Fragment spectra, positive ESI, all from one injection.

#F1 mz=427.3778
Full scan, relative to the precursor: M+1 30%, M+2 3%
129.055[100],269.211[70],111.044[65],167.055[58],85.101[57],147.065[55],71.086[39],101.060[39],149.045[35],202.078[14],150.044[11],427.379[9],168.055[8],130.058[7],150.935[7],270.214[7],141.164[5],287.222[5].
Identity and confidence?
Ion C26H51O4+, likely [M+H]+ of C26H50O4; structure open. Likely class: Fatty Acyls. Confidence 0.99. RT = 9.2 min CE 25.
Annotated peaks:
  427.379 = C26H51O4+ (precursor)
  287.222 = C16H31O4+
  269.211 = C16H29O3+
  147.065 = C6H11O4+
  141.164 = C10H21+
  129.055 = C6H9O3+
  111.044 = C6H7O2+
  101.060 = C5H9O2+
  85.101 = C6H13+
  71.086 = C5H11+
Chance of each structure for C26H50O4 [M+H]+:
  bis(8-methylnonyl) hexanedioate, CC(C)CCCCCCCOC(=O)CCCCC(=O)OCCCCCCCC(C)C: 0.21
  didecyl hexanedioate, CCCCCCCCCCOC(=O)CCCCC(=O)OCCCCCCCCCC: 0.05
  CC(C)CCCC(C)CCOC(=O)CCCCC(=O)OCCC(C)CCCC(C)C (in silico): 0.04
  bis(5-methyl-2-propan-2-ylhexyl) hexanedioate, CC(C)CCC(COC(=O)CCCCC(=O)OCC(CCC(C)C)C(C)C)C(C)C: 0.04
  bis(2-ethyloctyl) hexanedioate, CCCCCCC(CC)COC(=O)CCCCC(=O)OCC(CC)CCCCCC: 0.04
  not listed: 0.62

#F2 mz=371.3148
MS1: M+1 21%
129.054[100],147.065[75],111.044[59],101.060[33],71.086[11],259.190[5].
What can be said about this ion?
[M+H]+ of Di(2-ethylhexyl) adipate (C22H42O4); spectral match. CCCCC(CC)COC(=O)CCCCC(=O)OCC(CC)CCCC Isomers are not excluded. Class: Lipids and lipid-like molecules > Fatty Acyls. RT = 9.3 min CE 25.
Annotated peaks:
  259.190 = C14H27O4+ from *OC(=O)CCCCC(=O)OCC(CC)CCCC
  147.065 = C6H11O4+
  129.054 = C6H9O3+
  111.044 = C6H7O2+
  101.060 = C5H9O2+
  71.086 = C5H11+

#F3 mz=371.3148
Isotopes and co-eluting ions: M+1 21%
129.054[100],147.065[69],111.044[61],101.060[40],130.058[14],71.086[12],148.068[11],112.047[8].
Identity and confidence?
Neutral formula C22H42O4 ([M+H]+); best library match Di(2-ethylhexyl) adipate, SMILES CCCCC(CC)COC(=O)CCCCC(=O)OCC(CC)CCCC. Belongs to Fatty Acyls. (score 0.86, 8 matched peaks). RT = 9.3 min CE 25.
Annotated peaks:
  147.065 = C6H11O4+
  129.054 = C6H9O3+
  111.044 = C6H7O2+
  101.060 = C5H9O2+
  71.086 = C5H11+

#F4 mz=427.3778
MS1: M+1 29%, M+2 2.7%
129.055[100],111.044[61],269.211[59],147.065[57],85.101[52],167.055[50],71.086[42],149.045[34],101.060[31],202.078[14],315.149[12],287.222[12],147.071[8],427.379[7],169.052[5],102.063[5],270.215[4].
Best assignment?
Ion C26H51O4+, likely [M+H]+ of C26H50O4; structure open. Likely class: Fatty Acyls. Confidence 0.99. RT = 9.5 min CE 25.
Annotated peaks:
  427.379 = C26H51O4+ (precursor)
  287.222 = C16H31O4+
  269.211 = C16H29O3+
  147.065 = C6H11O4+
  129.055 = C6H9O3+
  111.044 = C6H7O2+
  101.060 = C5H9O2+
  85.101 = C6H13+
  71.086 = C5H11+
Chance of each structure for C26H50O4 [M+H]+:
  bis(8-methylnonyl) hexanedioate, CC(C)CCCCCCCOC(=O)CCCCC(=O)OCCCCCCCC(C)C: 0.21
  didecyl hexanedioate, CCCCCCCCCCOC(=O)CCCCC(=O)OCCCCCCCCCC: 0.05
  CC(C)CCCC(C)CCOC(=O)CCCCC(=O)OCCC(C)CCCC(C)C (in silico): 0.04
  bis(5-methyl-2-propan-2-ylhexyl) hexanedioate, CC(C)CCC(COC(=O)CCCCC(=O)OCC(CCC(C)C)C(C)C)C(C)C: 0.04
  bis(2-ethyloctyl) hexanedioate, CCCCCCC(CC)COC(=O)CCCCC(=O)OCC(CC)CCCCCC: 0.04
  not listed: 0.62

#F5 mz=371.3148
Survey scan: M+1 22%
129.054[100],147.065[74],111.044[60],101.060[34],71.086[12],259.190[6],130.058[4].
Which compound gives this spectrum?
C22H42O4, seen as [M+H]+. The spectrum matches Di(2-ethylhexyl) adipate, CCCCC(CC)COC(=O)CCCCC(=O)OCC(CC)CCCC (MSI level 2). Class: Fatty Acyls. RT = 9.5 min CE 25.
Annotated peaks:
  259.190 = C14H27O4+ from *OC(=O)CCCCC(=O)OCC(CC)CCCC
  147.065 = C6H11O4+
  129.054 = C6H9O3+
  111.044 = C6H7O2+
  101.060 = C5H9O2+
  71.086 = C5H11+

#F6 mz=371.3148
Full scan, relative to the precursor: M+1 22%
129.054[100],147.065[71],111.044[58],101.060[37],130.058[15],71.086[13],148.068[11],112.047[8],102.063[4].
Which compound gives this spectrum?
[M+H]+, C22H42O4, CCCCC(CC)COC(=O)CCCCC(=O)OCC(CC)CCCC, Di(2-ethylhexyl) adipate [level 2] Isomers are not excluded. Class: Fatty Acyls. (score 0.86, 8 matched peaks). RT = 9.5 min CE 25.
Annotated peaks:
  147.065 = C6H11O4+
  129.054 = C6H9O3+
  111.044 = C6H7O2+
  101.060 = C5H9O2+
  71.086 = C5H11+

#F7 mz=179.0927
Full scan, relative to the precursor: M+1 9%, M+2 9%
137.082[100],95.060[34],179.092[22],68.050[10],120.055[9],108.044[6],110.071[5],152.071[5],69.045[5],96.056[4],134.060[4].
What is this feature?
Ion formula C8H11N4O+; adduct and structure open. Confidence 1.00. RT = 9.5 min CE 25.
Annotated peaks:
  179.092 = C8H11N4O+ (precursor)
  137.082 = C6H9N4+
  120.055 = C6H6N3+
  110.071 = C5H8N3+
  108.044 = C6H6NO+
  96.056 = C4H6N3+
  95.060 = C5H7N2+
  69.045 = C3H5N2+
  68.050 = C4H6N+

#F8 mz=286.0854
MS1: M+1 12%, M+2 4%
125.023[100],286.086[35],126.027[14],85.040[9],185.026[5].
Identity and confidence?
C11H16N3O4S+ fits the precursor and fragments; [M+H]+ of C11H15N3O4S. Structure not assigned. RT = 9.6 min CE 25.
Annotated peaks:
  286.086 = C11H16N3O4S+ (precursor)
  185.026 = C8H9O3S+
  125.023 = C6H5O3+
  85.040 = C3H5N2O+

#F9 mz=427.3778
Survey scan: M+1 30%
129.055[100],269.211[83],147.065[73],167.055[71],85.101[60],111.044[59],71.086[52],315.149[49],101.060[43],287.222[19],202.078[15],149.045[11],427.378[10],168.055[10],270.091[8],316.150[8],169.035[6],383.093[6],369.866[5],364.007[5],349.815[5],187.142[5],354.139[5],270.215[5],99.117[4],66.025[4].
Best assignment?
Ion C26H51O4+, likely [M+H]+ of C26H50O4; structure open. Likely class: Fatty Acyls. Confidence 0.98. RT = 9.6 min CE 25.
Annotated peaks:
  427.378 = C26H51O4+ (precursor)
  287.222 = C16H31O4+
  269.211 = C16H29O3+
  147.065 = C6H11O4+
  129.055 = C6H9O3+
  111.044 = C6H7O2+
  101.060 = C5H9O2+
  99.117 = C7H15+
  85.101 = C6H13+
  71.086 = C5H11+
Chance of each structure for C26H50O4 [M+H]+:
  bis(8-methylnonyl) hexanedioate, CC(C)CCCCCCCOC(=O)CCCCC(=O)OCCCCCCCC(C)C: 0.21
  didecyl hexanedioate, CCCCCCCCCCOC(=O)CCCCC(=O)OCCCCCCCCCC: 0.05
  CC(C)CCCC(C)CCOC(=O)CCCCC(=O)OCCC(C)CCCC(C)C (in silico): 0.04
  bis(5-methyl-2-propan-2-ylhexyl) hexanedioate, CC(C)CCC(COC(=O)CCCCC(=O)OCC(CCC(C)C)C(C)C)C(C)C: 0.04
  bis(2-ethyloctyl) hexanedioate, CCCCCCC(CC)COC(=O)CCCCC(=O)OCC(CC)CCCCCC: 0.04
  not listed: 0.62

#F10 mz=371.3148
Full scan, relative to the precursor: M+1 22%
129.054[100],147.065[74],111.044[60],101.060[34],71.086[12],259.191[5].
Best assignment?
[M+H]+ of Di(2-ethylhexyl) adipate (C22H42O4); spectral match. CCCCC(CC)COC(=O)CCCCC(=O)OCC(CC)CCCC. (Lipids and lipid-like molecules / Fatty Acyls). RT = 9.7 min CE 25.
Annotated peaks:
  259.191 = C14H27O4+ from *OC(=O)CCCCC(=O)OCC(CC)CCCC
  147.065 = C6H11O4+
  129.054 = C6H9O3+
  111.044 = C6H7O2+
  101.060 = C5H9O2+
  71.086 = C5H11+

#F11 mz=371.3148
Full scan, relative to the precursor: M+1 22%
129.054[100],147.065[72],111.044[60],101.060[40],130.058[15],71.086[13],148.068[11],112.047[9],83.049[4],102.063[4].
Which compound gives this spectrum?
Putatively Di(2-ethylhexyl) adipate (C22H42O4, [M+H]+): CCCCC(CC)COC(=O)CCCCC(=O)OCC(CC)CCCC. Belongs to Lipids and lipid-like molecules / Fatty Acyls. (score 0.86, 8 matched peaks). RT = 9.7 min CE 25.
Annotated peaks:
  147.065 = C6H11O4+
  129.054 = C6H9O3+
  111.044 = C6H7O2+
  101.060 = C5H9O2+
  83.049 = C5H7O+
  71.086 = C5H11+

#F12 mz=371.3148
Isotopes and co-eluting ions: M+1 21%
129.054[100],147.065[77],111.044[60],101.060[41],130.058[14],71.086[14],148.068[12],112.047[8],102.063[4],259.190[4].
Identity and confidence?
[M+H]+ of Di(2-ethylhexyl) adipate (C22H42O4); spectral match. CCCCC(CC)COC(=O)CCCCC(=O)OCC(CC)CCCC. Compound class: Fatty Acyls. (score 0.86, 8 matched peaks). RT = 9.8 min CE 25.
Annotated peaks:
  259.190 = C14H27O4+ from *OC(=O)CCCCC(=O)OCC(CC)CCCC
  147.065 = C6H11O4+
  129.054 = C6H9O3+
  111.044 = C6H7O2+
  101.060 = C5H9O2+
  71.086 = C5H11+

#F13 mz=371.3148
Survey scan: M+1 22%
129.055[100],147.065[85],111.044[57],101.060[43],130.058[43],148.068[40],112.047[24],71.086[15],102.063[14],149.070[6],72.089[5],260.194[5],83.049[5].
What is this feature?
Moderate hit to Di(2-ethylhexyl) adipate, C(CC)CC(CC)COC(=O)CCCCC(=O)OCC(CC)CCCC; C22H42O4 as [M+H]+. The formula is firmer than the structure. Belongs to Lipids and lipid-like molecules > Fatty Acyls. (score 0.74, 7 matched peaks). RT = 9.8 min CE 25.
Annotated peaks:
  147.065 = C6H11O4+
  129.055 = C6H9O3+
  111.044 = C6H7O2+
  101.060 = C5H9O2+
  83.049 = C5H7O+
  71.086 = C5H11+

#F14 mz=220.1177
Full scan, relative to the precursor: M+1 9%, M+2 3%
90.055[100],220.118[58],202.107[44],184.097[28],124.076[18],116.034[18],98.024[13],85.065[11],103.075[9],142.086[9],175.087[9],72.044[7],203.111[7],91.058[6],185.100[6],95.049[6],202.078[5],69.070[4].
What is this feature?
[M+H]+, C9H17NO5, CC(C)(CO)C(O)C(=O)NCCC(=O)O, pantothenic acid [level 2]. Belongs to Organic oxygen compounds / Organooxygen compounds. RT = 9.9 min CE 25.
Annotated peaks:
  220.118 = C9H18NO5+ (precursor)
  202.107 = C9H16NO4+
  184.097 = C9H14NO3+
  142.086 = C7H12NO2+
  124.076 = C7H10NO+
  116.034 = C4H6NO3+ from *C(=O)NCCC(=O)O
  103.075 = C5H11O2+ from *C(O)C(C)(C)CO
  98.024 = C4H4NO2+
  95.049 = C6H7O+
  90.055 = C3H8NO2+
  85.065 = C5H9O+
  72.044 = C3H6NO+
  69.070 = C5H9+

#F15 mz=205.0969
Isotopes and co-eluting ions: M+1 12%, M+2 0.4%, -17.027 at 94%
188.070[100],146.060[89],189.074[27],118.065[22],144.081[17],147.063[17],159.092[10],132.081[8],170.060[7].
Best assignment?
Tryptophan, C11H12N2O2, [M+H]+, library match (level 2). SMILES NC(Cc1c[nH]c2ccccc12)C(=O)O Could also be O=C(O)CNCc1c[nH]c2ccccc12. (Organoheterocyclic compounds > Indoles and derivatives). RT = 10.0 min CE 25.
Annotated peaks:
  188.070 = C11H10NO2+
  170.060 = C11H8NO+
  159.092 = C10H11N2+
  146.060 = C9H8NO+
  144.081 = C10H10N+
  132.081 = C9H10N+
  118.065 = C8H8N+

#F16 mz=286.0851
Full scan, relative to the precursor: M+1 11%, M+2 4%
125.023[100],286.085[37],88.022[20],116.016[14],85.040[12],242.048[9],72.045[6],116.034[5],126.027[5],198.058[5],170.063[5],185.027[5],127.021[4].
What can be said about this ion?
Formula only (level 4): C11H15N3O4S, [M+H]+. RT = 10.0 min CE 25.
Annotated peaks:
  286.085 = C11H16N3O4S+ (precursor)
  242.048 = C10H12NO4S+
  198.058 = C9H12NO2S+
  185.027 = C8H9O3S+
  170.063 = C8H12NOS+
  127.021 = C6H7OS+
  125.023 = C6H5O3+
  116.034 = C4H6NO3+
  116.016 = C4H6NOS+
  88.022 = C3H6NS+
  85.040 = C3H5N2O+
  72.045 = C3H6NO+

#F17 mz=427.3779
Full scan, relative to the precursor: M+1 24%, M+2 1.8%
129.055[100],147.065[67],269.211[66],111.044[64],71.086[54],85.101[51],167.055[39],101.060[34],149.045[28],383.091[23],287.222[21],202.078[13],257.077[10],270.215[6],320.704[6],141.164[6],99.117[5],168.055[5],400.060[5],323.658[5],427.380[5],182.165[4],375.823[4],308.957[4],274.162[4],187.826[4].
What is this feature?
Ion C26H51O4+, likely [M+H]+ of C26H50O4; structure open. Likely class: Fatty Acyls. Confidence 0.99. RT = 10.1 min CE 25.
Annotated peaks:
  427.380 = C26H51O4+ (precursor)
  287.222 = C16H31O4+
  269.211 = C16H29O3+
  147.065 = C6H11O4+
  141.164 = C10H21+
  129.055 = C6H9O3+
  111.044 = C6H7O2+
  101.060 = C5H9O2+
  99.117 = C7H15+
  85.101 = C6H13+
  71.086 = C5H11+
Chance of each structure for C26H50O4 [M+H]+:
  bis(8-methylnonyl) hexanedioate, CC(C)CCCCCCCOC(=O)CCCCC(=O)OCCCCCCCC(C)C: 0.21
  didecyl hexanedioate, CCCCCCCCCCOC(=O)CCCCC(=O)OCCCCCCCCCC: 0.05
  CC(C)CCCC(C)CCOC(=O)CCCCC(=O)OCCC(C)CCCC(C)C (in silico): 0.04
  bis(5-methyl-2-propan-2-ylhexyl) hexanedioate, CC(C)CCC(COC(=O)CCCCC(=O)OCC(CCC(C)C)C(C)C)C(C)C: 0.04
  bis(2-ethyloctyl) hexanedioate, CCCCCCC(CC)COC(=O)CCCCC(=O)OCC(CC)CCCCCC: 0.04
  not listed: 0.62

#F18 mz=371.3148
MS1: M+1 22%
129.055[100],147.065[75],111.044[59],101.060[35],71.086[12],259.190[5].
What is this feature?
[M+H]+, C22H42O4, CCCCC(CC)COC(=O)CCCCC(=O)OCC(CC)CCCC, Di(2-ethylhexyl) adipate [level 2]. (Lipids and lipid-like molecules / Fatty Acyls). RT = 10.1 min CE 25.
Annotated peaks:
  259.190 = C14H27O4+ from *OC(=O)CCCCC(=O)OCC(CC)CCCC
  147.065 = C6H11O4+
  129.055 = C6H9O3+
  111.044 = C6H7O2+
  101.060 = C5H9O2+
  71.086 = C5H11+

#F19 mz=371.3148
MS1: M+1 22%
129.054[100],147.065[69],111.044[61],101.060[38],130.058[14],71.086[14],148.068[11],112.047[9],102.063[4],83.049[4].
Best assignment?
Putatively Di(2-ethylhexyl) adipate (C22H42O4, [M+H]+): CCCCC(CC)COC(=O)CCCCC(=O)OCC(CC)CCCC. (Lipids and lipid-like molecules / Fatty Acyls). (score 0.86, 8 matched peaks). RT = 10.1 min CE 25.
Annotated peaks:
  147.065 = C6H11O4+
  129.054 = C6H9O3+
  111.044 = C6H7O2+
  101.060 = C5H9O2+
  83.049 = C5H7O+
  71.086 = C5H11+

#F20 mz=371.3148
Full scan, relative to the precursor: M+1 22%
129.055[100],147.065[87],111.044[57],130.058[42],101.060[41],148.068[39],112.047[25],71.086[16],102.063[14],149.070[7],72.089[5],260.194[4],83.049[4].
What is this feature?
C22H42O4, [M+H]+: Di(2-ethylhexyl) adipate or an isomer (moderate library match). CCCCC(CC)COC(=O)CCCCC(=O)OCC(CC)CCCC. Class: Fatty Acyls. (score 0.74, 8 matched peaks). RT = 10.2 min CE 25.
Annotated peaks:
  147.065 = C6H11O4+
  129.055 = C6H9O3+
  111.044 = C6H7O2+
  101.060 = C5H9O2+
  83.049 = C5H7O+
  71.086 = C5H11+

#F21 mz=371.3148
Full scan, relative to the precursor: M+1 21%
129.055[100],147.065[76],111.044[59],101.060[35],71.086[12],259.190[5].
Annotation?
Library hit: Di(2-ethylhexyl) adipate; C22H42O4; [M+H]+; C(CC)CC(CC)COC(=O)CCCCC(=O)OCC(CC)CCCC. (Lipids and lipid-like molecules > Fatty Acyls). RT = 10.3 min CE 25.
Annotated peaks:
  259.190 = C14H27O4+ from *OC(=O)CCCCC(=O)OCC(CC)CCCC
  147.065 = C6H11O4+
  129.055 = C6H9O3+
  111.044 = C6H7O2+
  101.060 = C5H9O2+
  71.086 = C5H11+

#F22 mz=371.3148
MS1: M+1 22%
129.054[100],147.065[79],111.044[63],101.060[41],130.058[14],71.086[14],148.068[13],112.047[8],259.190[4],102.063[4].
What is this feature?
Level 2: Di(2-ethylhexyl) adipate | C22H42O4 | [M+H]+ | O=C(CCCCC(=O)OCC(CC)CCCC)OCC(CC)CCCC. Compound class: Fatty Acyls. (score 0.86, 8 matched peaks). RT = 10.3 min CE 25.
Annotated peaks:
  259.190 = C14H27O4+ from *OC(=O)CCCCC(=O)OCC(CC)CCCC
  147.065 = C6H11O4+
  129.054 = C6H9O3+
  111.044 = C6H7O2+
  101.060 = C5H9O2+
  71.086 = C5H11+

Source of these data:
Sample origin: Homo sapiens
MS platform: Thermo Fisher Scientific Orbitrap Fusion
Study design: The study asks whether maternal vitamin D status relates to neuroactive metabolites in breast milk and in the stool of breastfed infants. Three mother-infant dyads with sufficient and three with deficient maternal serum vitamin D were compared by untargeted LC-MS/MS of milk and stool.
Extract: methanol
Clinical group: maternal vitamin D sufficient (25-D >45 ng/mL)
Material: infant stool
Sample metadata: sample source: Infant Stool MS Ionization; chromatography: Reversed phase; Phenomenex Luna C18 (100 mm x 1 mm, 3-micron, 100 angstrom Pore)
Title: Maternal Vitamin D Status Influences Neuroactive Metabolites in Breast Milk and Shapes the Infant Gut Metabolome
